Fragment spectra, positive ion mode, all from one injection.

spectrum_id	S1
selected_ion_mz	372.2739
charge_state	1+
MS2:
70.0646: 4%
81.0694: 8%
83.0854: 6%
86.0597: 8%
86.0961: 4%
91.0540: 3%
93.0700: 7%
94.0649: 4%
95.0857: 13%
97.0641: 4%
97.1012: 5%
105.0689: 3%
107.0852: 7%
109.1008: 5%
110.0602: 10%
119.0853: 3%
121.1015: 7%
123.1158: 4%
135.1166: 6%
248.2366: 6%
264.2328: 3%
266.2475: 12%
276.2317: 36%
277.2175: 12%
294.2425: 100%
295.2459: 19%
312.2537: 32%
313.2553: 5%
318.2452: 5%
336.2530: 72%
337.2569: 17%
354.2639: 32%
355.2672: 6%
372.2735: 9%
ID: Ion C20H38NO5+, likely [M+H]+ of C20H37NO5; structure open. Observed at 595 s.
Peaks: 81.0694 = C6H9+ | 83.0854 = C6H11+ | 86.0597 = C4H8NO+ | 93.0700 = C7H9+ | 94.0649 = C6H8N+ | 95.0857 = C7H11+ | 97.0641 = C6H9O+ | 97.1012 = C7H13+ | 107.0852 = C8H11+ | 109.1008 = C8H13+ | 110.0602 = C6H8NO+ | 121.1015 = C9H13+ | 135.1166 = C10H15+ | 248.2366 = C17H30N+ | 266.2475 = C17H32NO+ | 276.2317 = C18H30NO+ (loss of C2H8O4) | 277.2175 = C18H29O2+ (loss of C2H9NO3) | 294.2425 = C18H32NO2+ (loss of C2H6O3) | 312.2537 = C18H34NO3+ (loss of C2H4O2) | 336.2530 = C20H34NO3+ (loss of 2 H2O) | 354.2639 = C20H36NO4+ (loss of H2O) | 372.2735 = C20H38NO5+ (precursor)

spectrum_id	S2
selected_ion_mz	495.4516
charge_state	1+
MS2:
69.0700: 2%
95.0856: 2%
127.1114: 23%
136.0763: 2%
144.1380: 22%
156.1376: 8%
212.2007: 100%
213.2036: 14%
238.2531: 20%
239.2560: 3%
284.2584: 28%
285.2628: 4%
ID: Tentative composition C30H59N2O3+. Observed at 623 s.
Peaks: 127.1114 = C8H15O+ | 144.1380 = C8H18NO+ | 156.1376 = C9H18NO+ | 212.2007 = C13H26NO+ | 238.2531 = C16H32N+ | 284.2584 = C17H34NO2+

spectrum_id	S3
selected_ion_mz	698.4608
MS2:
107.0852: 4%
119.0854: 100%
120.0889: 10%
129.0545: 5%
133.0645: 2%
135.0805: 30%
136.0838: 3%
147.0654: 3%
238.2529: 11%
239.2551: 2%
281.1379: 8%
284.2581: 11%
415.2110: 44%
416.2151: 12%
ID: Unknown. Observed at 620 s.

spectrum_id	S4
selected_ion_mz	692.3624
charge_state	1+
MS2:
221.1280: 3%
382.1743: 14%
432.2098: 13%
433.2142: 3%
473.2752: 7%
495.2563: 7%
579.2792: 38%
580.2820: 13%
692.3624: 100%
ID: Ion C35H51N5NaO8+, likely [M+Na]+ of C35H51N5O8; structure open. This ion alone may not settle the call. Observed at 589 s.
Peaks: 221.1280 = C12H17N2O2+ | 495.2563 = C25H36N4NaO5+ | 692.3624 = C35H51N5NaO8+ (precursor)

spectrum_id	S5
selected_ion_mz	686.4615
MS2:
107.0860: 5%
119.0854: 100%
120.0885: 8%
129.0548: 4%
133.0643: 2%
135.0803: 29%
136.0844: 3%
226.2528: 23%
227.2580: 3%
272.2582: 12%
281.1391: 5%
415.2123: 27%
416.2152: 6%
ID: Not annotated. Observed at 631 s.

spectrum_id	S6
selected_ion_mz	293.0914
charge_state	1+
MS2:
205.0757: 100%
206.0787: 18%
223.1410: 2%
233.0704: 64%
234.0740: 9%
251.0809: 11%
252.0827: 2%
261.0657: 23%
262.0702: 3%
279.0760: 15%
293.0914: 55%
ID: Ion C17H13N2O3+, likely [M+H]+ of C17H12N2O3; structure open. Observed at 572 s.
Structure candidates for C17H12N2O3 [M+H]+, most likely first: Phaitanthrin e, COC(=O)c1c2ccccc2n2c(=O)c3ccccc3[nH]c12: 0.08 | COC(=O)c1cc(O)c2nccc3c2c1Nc1ccccc1-3 (in silico): 0.07 | COC(=O)c1cccc2c1[nH]c1c(=O)c3ccccc3[nH]c12: 0.06 | methyl 1-(furan-3-yl)-9H-pyrido[3,4-b]indole-3-carboxylate, COC(=O)c1cc2c([nH]c3ccccc32)c(-c2ccoc2)n1: 0.04 | something else: 0.75
Peaks: 205.0757 = C14H9N2+ (loss of C3H4O3) | 233.0704 = C15H9N2O+ (loss of C2H4O2) | 251.0809 = C15H11N2O2+ (loss of C2H2O) | 261.0657 = C16H9N2O2+ (loss of CH4O) | 279.0760 = C16H11N2O3+ (loss of CH2) | 293.0914 = C17H13N2O3+ (precursor)

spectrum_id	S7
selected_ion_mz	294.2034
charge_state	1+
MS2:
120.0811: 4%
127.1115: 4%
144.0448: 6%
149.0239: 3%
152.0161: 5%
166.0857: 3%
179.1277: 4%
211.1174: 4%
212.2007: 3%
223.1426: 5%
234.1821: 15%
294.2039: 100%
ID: Ion C15H29NNaO3+, likely [M+Na]+ of C15H29NO3; structure open. Observed at 592 s.
Peaks: 120.0811 = C8H10N+ | 127.1115 = C8H15O+ | 212.2007 = C13H26NO+ (loss of C2H3NaO2) | 234.1821 = C13H25NNaO+ (loss of C2H4O2) | 294.2039 = C15H29NNaO3+ (precursor)

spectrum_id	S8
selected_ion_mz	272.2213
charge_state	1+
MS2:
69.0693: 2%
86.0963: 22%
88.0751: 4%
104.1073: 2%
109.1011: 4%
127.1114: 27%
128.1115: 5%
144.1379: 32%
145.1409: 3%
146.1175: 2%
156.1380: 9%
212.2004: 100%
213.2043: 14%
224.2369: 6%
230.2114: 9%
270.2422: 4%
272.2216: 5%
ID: Ion C15H30NO3+, likely [M+H]+ of C15H29NO3; structure open. Likely class: Fatty Acyls. Observed at 614 s.
Peaks: 86.0963 = C5H12N+ | 88.0751 = C4H10NO+ | 127.1114 = C8H15O+ | 144.1379 = C8H18NO+ | 156.1380 = C9H18NO+ | 212.2004 = C13H26NO+ (loss of C2H4O2) | 230.2114 = C13H28NO2+ (loss of C2H2O) | 272.2216 = C15H30NO3+ (precursor)

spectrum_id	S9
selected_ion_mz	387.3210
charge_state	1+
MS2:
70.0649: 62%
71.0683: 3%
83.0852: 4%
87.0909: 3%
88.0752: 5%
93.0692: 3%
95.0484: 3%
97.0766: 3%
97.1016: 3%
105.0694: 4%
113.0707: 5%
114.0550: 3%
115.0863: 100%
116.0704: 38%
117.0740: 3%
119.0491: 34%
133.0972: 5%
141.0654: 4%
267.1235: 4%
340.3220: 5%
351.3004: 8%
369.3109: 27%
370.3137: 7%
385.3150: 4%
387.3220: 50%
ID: Ion C21H43N2O4+, likely [M+H]+ of C21H42N2O4; structure open. Likely class: Carboxylic acids and derivatives. Observed at 616 s.
Peaks: 70.0649 = C4H8N+ | 83.0852 = C6H11+ | 88.0752 = C4H10NO+ | 105.0694 = C8H9+ | 113.0707 = C5H9N2O+ | 115.0863 = C5H11N2O+ | 116.0704 = C5H10NO2+ | 119.0491 = C8H7O+ | 133.0972 = C5H13N2O2+ | 351.3004 = C21H39N2O2+ (loss of 2 H2O) | 369.3109 = C21H41N2O3+ (loss of H2O)

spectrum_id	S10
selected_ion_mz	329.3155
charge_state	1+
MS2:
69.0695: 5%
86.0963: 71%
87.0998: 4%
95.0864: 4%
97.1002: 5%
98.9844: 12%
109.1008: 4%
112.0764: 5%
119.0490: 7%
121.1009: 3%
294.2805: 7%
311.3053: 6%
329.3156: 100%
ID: Ion C19H41N2O2+, likely [M+H]+ of C19H40N2O2; structure open. Observed at 566 s.
Peaks: 69.0695 = C5H9+ | 86.0963 = C5H12N+ | 95.0864 = C7H11+ | 97.1002 = C7H13+ | 109.1008 = C8H13+ | 112.0764 = C6H10NO+ | 121.1009 = C9H13+ | 294.2805 = C19H36NO+ (loss of H2O + NH3) | 311.3053 = C19H39N2O+ (loss of H2O) | 329.3156 = C19H41N2O2+ (precursor)

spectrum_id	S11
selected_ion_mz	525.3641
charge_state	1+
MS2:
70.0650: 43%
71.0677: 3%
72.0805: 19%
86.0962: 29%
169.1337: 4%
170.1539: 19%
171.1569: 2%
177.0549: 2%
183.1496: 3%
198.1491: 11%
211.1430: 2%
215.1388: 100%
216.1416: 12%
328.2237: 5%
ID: Ion C27H49N4O6+, likely [M+H]+ of C27H48N4O6; structure open. Observed at 531 s.
Peaks: 70.0650 = C4H8N+ | 72.0805 = C4H10N+ | 86.0962 = C5H12N+ | 170.1539 = C10H20NO+ | 198.1491 = C11H20NO2+ | 215.1388 = C10H19N2O3+ | 328.2237 = C16H30N3O4+

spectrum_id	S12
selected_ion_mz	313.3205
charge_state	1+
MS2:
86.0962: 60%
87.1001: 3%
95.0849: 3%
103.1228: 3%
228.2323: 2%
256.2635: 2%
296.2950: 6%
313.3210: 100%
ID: Level 3: C19H40N2O | [M+H]+ | CCCCCCCCCCCCCC(=O)NCCCCCN or isomer Branching and double-bond position are not determined by this spectrum. Observed at 626 s.
Peaks: 86.0962 = C5H12N+ | 95.0849 = C7H11+ | 103.1228 = C5H15N2+ | 228.2323 = C14H30NO+ (loss of C5H11N) | 296.2950 = C19H38NO+ (loss of NH3) | 313.3210 = C19H41N2O+ (precursor)

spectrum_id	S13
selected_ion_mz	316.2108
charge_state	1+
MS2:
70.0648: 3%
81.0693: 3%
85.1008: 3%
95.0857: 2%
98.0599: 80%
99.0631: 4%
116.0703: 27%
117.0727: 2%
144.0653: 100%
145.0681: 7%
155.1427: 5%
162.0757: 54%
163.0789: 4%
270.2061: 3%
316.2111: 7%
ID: Level 2: aminoadipic-acid-C10:0 | C16H29NO5 | [M+H]+ | CCCCCCCCCC(=O)NC(CCCC(=O)O)C(=O)O. Observed at 535 s.
Peaks: 81.0693 = C6H9+ | 85.1008 = C6H13+ from *CCCCCC | 95.0857 = C7H11+ | 98.0599 = C5H8NO+ | 116.0703 = C5H10NO2+ | 144.0653 = C6H10NO3+ | 155.1427 = C10H19O+ from *C(=O)CCCCCCCCC | 162.0757 = C6H12NO4+ from *NC(CCCC(=O)O)C(=O)O | 270.2061 = C15H28NO3+ (loss of CH2O2) | 316.2111 = C16H30NO5+ (precursor)

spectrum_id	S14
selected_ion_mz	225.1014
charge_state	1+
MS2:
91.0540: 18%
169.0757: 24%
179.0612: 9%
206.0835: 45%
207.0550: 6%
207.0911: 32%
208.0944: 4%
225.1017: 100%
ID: The ion is C14H13N2O+. Observed at 538 s.
Peaks: 91.0540 = C7H7+ | 169.0757 = C11H9N2+ (loss of C3H4O) | 179.0612 = C12H7N2+ (loss of C2H6O) | 206.0835 = C14H10N2+• | 207.0911 = C14H11N2+ (loss of H2O) | 225.1017 = C14H13N2O+ (precursor)

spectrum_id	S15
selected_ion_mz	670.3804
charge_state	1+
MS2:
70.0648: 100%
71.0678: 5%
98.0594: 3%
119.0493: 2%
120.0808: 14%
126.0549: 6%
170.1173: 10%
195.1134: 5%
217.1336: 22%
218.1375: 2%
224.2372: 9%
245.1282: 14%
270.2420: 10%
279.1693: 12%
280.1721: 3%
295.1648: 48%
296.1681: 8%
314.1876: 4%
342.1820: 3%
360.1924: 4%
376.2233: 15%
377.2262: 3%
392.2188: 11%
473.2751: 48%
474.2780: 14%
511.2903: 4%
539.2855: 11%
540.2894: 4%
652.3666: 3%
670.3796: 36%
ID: Ion C35H52N5O8+, likely [M+H]+ of C35H51N5O8; structure open. Likely class: Polypeptides. Observed at 589 s.
Peaks: 70.0648 = C4H8N+ | 120.0808 = C8H10N+ | 126.0549 = C6H8NO2+ | 170.1173 = C9H16NO2+ | 195.1134 = C10H15N2O2+ | 217.1336 = C13H17N2O+ | 224.2372 = C15H30N+ | 245.1282 = C14H17N2O2+ | 270.2420 = C16H32NO2+ | 279.1693 = C15H23N2O3+ | 295.1648 = C15H23N2O4+ | 360.1924 = C19H26N3O4+ | 376.2233 = C20H30N3O4+ | 392.2188 = C20H30N3O5+ | 473.2751 = C25H37N4O5+ | 539.2855 = C29H39N4O6+ | 670.3796 = C35H52N5O8+ (precursor)

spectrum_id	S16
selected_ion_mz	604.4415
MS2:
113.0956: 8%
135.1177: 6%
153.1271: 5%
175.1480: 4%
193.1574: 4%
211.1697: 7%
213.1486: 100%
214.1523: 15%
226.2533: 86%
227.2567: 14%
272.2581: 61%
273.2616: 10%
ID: Not annotated. Observed at 630 s.

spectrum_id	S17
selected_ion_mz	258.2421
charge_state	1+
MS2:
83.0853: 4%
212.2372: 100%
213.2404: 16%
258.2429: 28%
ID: Ion C15H32NO2+, likely [M+H]+ of C15H31NO2; structure open. Observed at 597 s.
Structure candidates for C15H31NO2 [M+H]+, most likely first: 2-aminopentadecanoic acid, CCCCCCCCCCCCCC(N)C(=O)O: 0.26 | something else: 0.74
Peaks: 83.0853 = C6H11+ | 212.2372 = C14H30N+ (loss of CH2O2) | 258.2429 = C15H32NO2+ (precursor)

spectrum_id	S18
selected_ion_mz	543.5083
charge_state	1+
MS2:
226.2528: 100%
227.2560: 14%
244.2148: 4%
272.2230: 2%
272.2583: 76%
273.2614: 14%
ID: The ion is C32H67N2O4+. Observed at 630 s.
Peaks: 226.2528 = C15H32N+ | 272.2583 = C16H34NO2+

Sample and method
Source: Burkholderia
MS platform: impact
Strain: Burkholderia cenocepacia K56-2
Time: 48 h
Medium: LB
Extract: ethyl acetate
Data set: Burkholderia trimethoprim LB
Tags: Burkholderia, Trimethoprim
